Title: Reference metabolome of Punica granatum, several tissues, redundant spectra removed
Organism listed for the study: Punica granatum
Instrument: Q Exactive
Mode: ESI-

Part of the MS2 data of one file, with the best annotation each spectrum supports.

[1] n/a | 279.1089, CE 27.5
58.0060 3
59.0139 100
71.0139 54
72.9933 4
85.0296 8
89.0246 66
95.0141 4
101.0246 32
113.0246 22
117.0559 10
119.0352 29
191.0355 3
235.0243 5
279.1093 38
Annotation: C11H19O8-; most likely C11H20O8 as [M-H]-. No structure assigned. Estimated probability 0.98.
Peak assignments: 279.1093 C11H19O8- (precursor) | 119.0352 C4H7O4- loss of C7H12O4 | 117.0559 C5H9O3- loss of C6H10O5 | 113.0246 C5H5O3- loss of C6H14O5 | 101.0246 C4H5O3- loss of C7H14O5 | 89.0246 C3H5O3- loss of C8H14O5 | 85.0296 C4H5O2- loss of C7H14O6 | 71.0139 C3H3O2- | 59.0139 C2H3O2-

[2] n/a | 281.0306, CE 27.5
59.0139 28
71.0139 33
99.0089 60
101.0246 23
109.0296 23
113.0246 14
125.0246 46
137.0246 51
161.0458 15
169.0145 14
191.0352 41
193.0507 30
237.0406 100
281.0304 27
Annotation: C12H9O8-; most likely C12H10O8 as [M-H]-. No structure assigned. Estimated probability 0.98.
Peak assignments: 281.0304 C12H9O8- (precursor) | 237.0406 C11H9O6- loss of CO2 | 193.0507 C10H9O4- loss of C2O4 | 191.0352 C10H7O4- loss of C2H2O4 | 169.0145 C7H5O5- loss of C5H4O3 | 137.0246 C7H5O3- loss of C5H4O5 | 125.0246 C6H5O3- loss of C6H4O5 | 113.0246 C5H5O3- loss of C7H4O5 | 109.0296 C6H5O2- loss of C6H4O6 | 101.0246 C4H5O3- loss of C8H4O5 | 99.0089 C4H3O3- loss of C8H6O5 | 71.0139 C3H3O2- | 59.0139 C2H3O2-

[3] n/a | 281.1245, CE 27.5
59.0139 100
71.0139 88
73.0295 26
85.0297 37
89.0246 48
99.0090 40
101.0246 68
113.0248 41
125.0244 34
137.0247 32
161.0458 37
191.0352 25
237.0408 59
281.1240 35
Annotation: C11H21O8-; most likely C11H22O8 as [M-H]-. No structure assigned. Estimated probability 0.94.
Ranked candidates for C11H22O8 [M-H]-: CC(O)C(O)CCOC1OC(CO)C(O)C(O)C1O, p=0.06 | CC(C)(O)C(O)COC1OC(CO)C(O)C(O)C1O (in silico), p=0.05 | something else, p=0.89
Peak assignments: 281.1240 C11H21O8- (precursor) | 161.0458 C6H9O5- loss of C5H12O3 | 137.0247 C7H5O3- loss of C4H16O5 | 125.0244 C6H5O3- loss of C5H16O5 | 113.0248 C5H5O3- loss of C6H16O5 | 101.0246 C4H5O3- loss of C7H16O5 | 99.0090 C4H3O3- loss of C7H18O5 | 89.0246 C3H5O3- loss of C8H16O5 | 85.0297 C4H5O2- loss of C7H16O6 | 73.0295 C3H5O2- | 71.0139 C3H3O2- | 59.0139 C2H3O2-

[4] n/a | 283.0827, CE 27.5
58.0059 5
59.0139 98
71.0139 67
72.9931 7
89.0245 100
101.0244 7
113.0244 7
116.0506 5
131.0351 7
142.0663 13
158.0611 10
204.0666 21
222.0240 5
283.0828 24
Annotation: C13H15O7-; most likely C13H16O7 as [M-H]-. No structure assigned. Estimated probability 0.95.
Ranked candidates for C13H16O7 [M-H]-: O=C(O)C(OC1OCC(O)C(O)C1O)c1ccccc1 (in silico), p=0.11 | something else, p=0.89
Peak assignments: 283.0828 C13H15O7- (precursor) | 131.0351 C5H7O4- loss of C8H8O3 | 113.0244 C5H5O3- loss of C8H10O4 | 101.0244 C4H5O3- loss of C9H10O4 | 89.0245 C3H5O3- loss of C10H10O4 | 72.9931 C2HO3- | 71.0139 C3H3O2- | 59.0139 C2H3O2-

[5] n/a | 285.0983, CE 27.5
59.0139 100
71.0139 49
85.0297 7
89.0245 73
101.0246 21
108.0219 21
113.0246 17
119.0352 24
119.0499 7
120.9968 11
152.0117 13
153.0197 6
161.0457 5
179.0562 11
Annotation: C13H17O7-; most likely C13H18O7 as [M-H]-. No structure assigned. Likely class: Organooxygen compounds. Estimated probability 0.98.
Ranked candidates for C13H18O7 [M-H]-: 2-hydroxybenzyl beta-d-glucopyranoside, OCC1OC(OCc2ccccc2O)C(O)C(O)C1O, p=0.19 | OCC1OC(OCc2ccc(O)cc2)C(O)C(O)C1O, p=0.03 | something else, p=0.78
Peak assignments: 179.0562 C6H11O6- loss of C7H6O | 161.0457 C6H9O5- loss of C7H8O2 | 153.0197 C7H5O4- loss of C6H12O3 | 152.0117 C7H4O4-• | 119.0499 C8H7O- loss of C5H10O6 | 119.0352 C4H7O4- loss of C9H10O3 | 113.0246 C5H5O3- loss of C8H12O4 | 108.0219 C6H4O2-• | 101.0246 C4H5O3- loss of C9H12O4 | 89.0245 C3H5O3- loss of C10H12O4 | 85.0297 C4H5O2- | 71.0139 C3H3O2- | 59.0139 C2H3O2-

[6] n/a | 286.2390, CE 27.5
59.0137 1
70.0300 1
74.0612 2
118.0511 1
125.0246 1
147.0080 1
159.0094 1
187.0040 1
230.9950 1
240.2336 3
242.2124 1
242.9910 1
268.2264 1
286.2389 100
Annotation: Composition C16H32NO3-; not identified further. Estimated probability 1.00.
Peak assignments: 286.2389 C16H32NO3- (precursor) | 242.2124 C14H28NO2- loss of C2H4O | 240.2336 C15H30NO- loss of CH2O2 | 118.0511 C4H8NO3- loss of C12H24 | 74.0612 C3H8NO- | 70.0300 C3H4NO- | 59.0137 C2H3O2-

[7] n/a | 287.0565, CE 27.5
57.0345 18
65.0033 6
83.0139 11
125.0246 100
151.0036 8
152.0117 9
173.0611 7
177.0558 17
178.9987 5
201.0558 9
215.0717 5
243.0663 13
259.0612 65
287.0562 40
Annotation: Composition C15H11O6-; not identified further. Estimated probability 1.00.
Peak assignments: 287.0562 C15H11O6- (precursor) | 259.0612 C14H11O5- loss of CO | 243.0663 C14H11O4- loss of CO2 | 215.0717 C13H11O3- loss of C2O3 | 201.0558 C12H9O3- loss of C3H2O3 | 173.0611 C11H9O2- loss of C4H2O4 | 125.0246 C6H5O3- loss of C9H6O3 | 83.0139 C4H3O2- | 65.0033 C4HO- | 57.0345 C3H5O-

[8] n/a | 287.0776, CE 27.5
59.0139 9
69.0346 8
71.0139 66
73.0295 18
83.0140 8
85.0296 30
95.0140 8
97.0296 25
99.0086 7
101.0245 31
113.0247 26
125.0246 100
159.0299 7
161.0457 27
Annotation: Composition C12H15O8-; not identified further. Estimated probability 1.00.
Peak assignments: 161.0457 C6H9O5- loss of C6H6O3 | 159.0299 C6H7O5- loss of C6H8O3 | 125.0246 C6H5O3- loss of C6H10O5 | 113.0247 C5H5O3- loss of C7H10O5 | 101.0245 C4H5O3- loss of C8H10O5 | 99.0086 C4H3O3- loss of C8H12O5 | 97.0296 C5H5O2- loss of C7H10O6 | 95.0140 C5H3O2- loss of C7H12O6 | 85.0296 C4H5O2- | 83.0140 C4H3O2- | 73.0295 C3H5O2- | 71.0139 C3H3O2- | 69.0346 C4H5O- | 59.0139 C2H3O2-

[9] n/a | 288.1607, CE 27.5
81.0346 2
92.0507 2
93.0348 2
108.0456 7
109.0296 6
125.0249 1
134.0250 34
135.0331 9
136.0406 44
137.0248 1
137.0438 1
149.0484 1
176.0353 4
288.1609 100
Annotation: C17H22NO3-; most likely C17H23NO3 as [M-H]-. No structure assigned. Estimated probability 0.97.
Peak assignments: 288.1609 C17H22NO3- (precursor) | 176.0353 C9H6NO3- loss of C8H16 | 136.0406 C7H6NO2- loss of C10H16O | 135.0331 C7H5NO2-• | 134.0250 C7H4NO2- loss of C10H18O | 109.0296 C6H5O2- loss of C11H17NO | 108.0456 C6H6NO- loss of C11H16O2 | 93.0348 C6H5O- loss of C11H17NO2

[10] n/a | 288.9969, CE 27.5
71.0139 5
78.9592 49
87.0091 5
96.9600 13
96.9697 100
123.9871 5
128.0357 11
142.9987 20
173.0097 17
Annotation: C6H10O11P-; most likely C6H11O11P as [M-H]-. No structure assigned. Estimated probability 0.98.
Ranked candidates for C6H11O11P [M-H]-: 2,3,5-trihydroxy-4-phosphonooxyadipic acid, O=C(O)C(O)C(O)C(OP(=O)(O)O)C(O)C(=O)O, p=0.07 | 2,3,4-trihydroxy-5-phosphonooxyhexanedioic acid, O=C(O)C(O)C(O)C(O)C(OP(=O)(O)O)C(=O)O, p=0.06 | 3,4,5,6-tetrahydroxy-2-phosphonooxyoxane-2-carboxylic acid, O=C(O)C1(OP(=O)(O)O)OC(O)C(O)C(O)C1O, p=0.05 | something else, p=0.82
Peak assignments: 142.9987 C5H3O5- loss of CH7O6P | 96.9697 H2O4P- loss of C6H8O7 | 87.0091 C3H3O3- | 78.9592 O3P- | 71.0139 C3H3O2-

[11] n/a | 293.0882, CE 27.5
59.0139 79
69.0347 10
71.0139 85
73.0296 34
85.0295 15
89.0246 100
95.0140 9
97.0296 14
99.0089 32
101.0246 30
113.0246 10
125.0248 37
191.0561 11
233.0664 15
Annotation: Composition C11H17O9-; not identified further. Likely class: Organooxygen compounds. Estimated probability 0.94.
Peak assignments: 233.0664 C9H13O7- loss of C2H4O2 | 191.0561 C7H11O6- loss of C4H6O3 | 125.0248 C6H5O3- loss of C5H12O6 | 113.0246 C5H5O3- loss of C6H12O6 | 101.0246 C4H5O3- loss of C7H12O6 | 99.0089 C4H3O3- loss of C7H14O6 | 97.0296 C5H5O2- loss of C6H12O7 | 95.0140 C5H3O2- loss of C6H14O7 | 89.0246 C3H5O3- | 85.0295 C4H5O2- | 73.0296 C3H5O2- | 71.0139 C3H3O2- | 69.0347 C4H5O- | 59.0139 C2H3O2-

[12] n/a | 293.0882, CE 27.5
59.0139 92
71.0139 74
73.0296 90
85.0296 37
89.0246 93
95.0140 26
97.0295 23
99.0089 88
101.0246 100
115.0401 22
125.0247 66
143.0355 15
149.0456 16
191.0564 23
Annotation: Composition C11H17O9-; not identified further. Likely class: Organooxygen compounds. Estimated probability 0.94.
Peak assignments: 191.0564 C7H11O6- loss of C4H6O3 | 149.0456 C5H9O5- loss of C6H8O4 | 143.0355 C6H7O4- loss of C5H10O5 | 125.0247 C6H5O3- loss of C5H12O6 | 115.0401 C5H7O3- loss of C6H10O6 | 101.0246 C4H5O3- loss of C7H12O6 | 99.0089 C4H3O3- loss of C7H14O6 | 97.0295 C5H5O2- loss of C6H12O7 | 95.0140 C5H3O2- loss of C6H14O7 | 89.0246 C3H5O3- | 85.0296 C4H5O2- | 73.0296 C3H5O2- | 71.0139 C3H3O2- | 59.0139 C2H3O2-

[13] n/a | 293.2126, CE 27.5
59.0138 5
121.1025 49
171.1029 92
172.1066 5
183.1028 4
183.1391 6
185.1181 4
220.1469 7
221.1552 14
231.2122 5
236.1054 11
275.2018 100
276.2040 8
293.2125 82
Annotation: C18H30O3, seen as [M-H]-: FA 18:3;O. Belongs to fatty acid.
Peak assignments: 293.2125 C18H29O3- (precursor) | 275.2018 C18H27O2- loss of H2O | 231.2122 C17H27- loss of CH2O3 | 221.1552 C14H21O2- loss of C4H8O | 185.1181 C10H17O3- loss of C8H12 | 171.1029 C9H15O3- loss of C9H14 | 121.1025 C9H13- loss of C9H16O3

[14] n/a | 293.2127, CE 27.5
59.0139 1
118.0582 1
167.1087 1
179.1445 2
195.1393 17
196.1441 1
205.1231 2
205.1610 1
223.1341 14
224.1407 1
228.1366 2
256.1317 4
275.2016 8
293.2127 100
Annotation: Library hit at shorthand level: FA 18:3;O | C18H30O3 | [M-H]-. Only the carbons, unsaturation and extra oxygens of the chain are known. Belongs to fatty acid.
Peak assignments: 293.2127 C18H29O3- (precursor) | 275.2016 C18H27O2- loss of H2O | 223.1341 C13H19O3- loss of C5H10 | 195.1393 C12H19O2- loss of C6H10O | 179.1445 C12H19O- loss of C6H10O2 | 59.0139 C2H3O2-

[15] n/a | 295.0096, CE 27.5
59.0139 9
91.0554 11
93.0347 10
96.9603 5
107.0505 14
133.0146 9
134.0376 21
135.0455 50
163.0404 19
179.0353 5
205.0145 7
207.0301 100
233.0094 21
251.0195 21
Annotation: C12H7O9-; most likely C12H8O9 as [M-H]-. No structure assigned. Estimated probability 0.96.
Peak assignments: 251.0195 C11H7O7- loss of CO2 | 207.0301 C10H7O5- loss of C2O4 | 179.0353 C9H7O4- loss of C3O5 | 163.0404 C9H7O3- loss of C3O6

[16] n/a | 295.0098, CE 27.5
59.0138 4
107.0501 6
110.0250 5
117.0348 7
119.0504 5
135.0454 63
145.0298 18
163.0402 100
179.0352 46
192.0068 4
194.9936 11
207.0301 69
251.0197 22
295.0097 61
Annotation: C12H7O9-; most likely C12H8O9 as [M-H]-. No structure assigned. Estimated probability 0.99.
Peak assignments: 295.0097 C12H7O9- (precursor) | 251.0197 C11H7O7- loss of CO2 | 207.0301 C10H7O5- loss of C2O4 | 179.0352 C9H7O4- loss of C3O5 | 163.0402 C9H7O3- loss of C3O6 | 145.0298 C9H5O2- loss of C3H2O7 | 117.0348 C8H5O- loss of C4H2O8

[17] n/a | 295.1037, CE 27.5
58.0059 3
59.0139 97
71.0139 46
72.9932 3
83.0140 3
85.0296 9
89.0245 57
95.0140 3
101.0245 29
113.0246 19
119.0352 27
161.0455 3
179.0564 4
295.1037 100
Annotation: C11H19O9-; most likely C11H20O9 as [M-H]-. No structure assigned. Estimated probability 0.99.
Peak assignments: 295.1037 C11H19O9- (precursor) | 119.0352 C4H7O4- loss of C7H12O5 | 113.0246 C5H5O3- loss of C6H14O6 | 101.0245 C4H5O3- loss of C7H14O6 | 89.0245 C3H5O3- | 85.0296 C4H5O2- | 71.0139 C3H3O2- | 59.0139 C2H3O2-

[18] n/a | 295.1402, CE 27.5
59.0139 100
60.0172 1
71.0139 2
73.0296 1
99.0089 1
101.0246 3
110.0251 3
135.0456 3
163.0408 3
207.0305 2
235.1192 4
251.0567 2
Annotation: Composition C12H23O8-; not identified further. Estimated probability 1.00.
Peak assignments: 59.0139 C2H3O2-

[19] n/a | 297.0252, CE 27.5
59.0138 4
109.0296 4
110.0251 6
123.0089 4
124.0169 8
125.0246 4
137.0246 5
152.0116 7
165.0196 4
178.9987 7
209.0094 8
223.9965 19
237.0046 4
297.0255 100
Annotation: Composition C12H9O9-; not identified further. Estimated probability 0.98.
Peak assignments: 297.0255 C12H9O9- (precursor) | 209.0094 C9H5O6- loss of C3H4O3 | 165.0196 C8H5O4- loss of C4H4O5 | 152.0116 C7H4O4-• | 137.0246 C7H5O3- loss of C5H4O6 | 125.0246 C6H5O3- loss of C6H4O6 | 124.0169 C6H4O3-• | 109.0296 C6H5O2- loss of C6H4O7 | 59.0138 C2H3O2-

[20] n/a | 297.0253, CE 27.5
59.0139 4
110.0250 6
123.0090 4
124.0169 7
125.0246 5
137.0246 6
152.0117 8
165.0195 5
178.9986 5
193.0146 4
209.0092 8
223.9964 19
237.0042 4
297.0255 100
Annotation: Composition C12H9O9-; not identified further. Estimated probability 0.98.
Peak assignments: 297.0255 C12H9O9- (precursor) | 209.0092 C9H5O6- loss of C3H4O3 | 193.0146 C9H5O5- loss of C3H4O4 | 165.0195 C8H5O4- loss of C4H4O5 | 152.0117 C7H4O4-• | 137.0246 C7H5O3- loss of C5H4O6 | 125.0246 C6H5O3- loss of C6H4O6 | 124.0169 C6H4O3-• | 59.0139 C2H3O2-
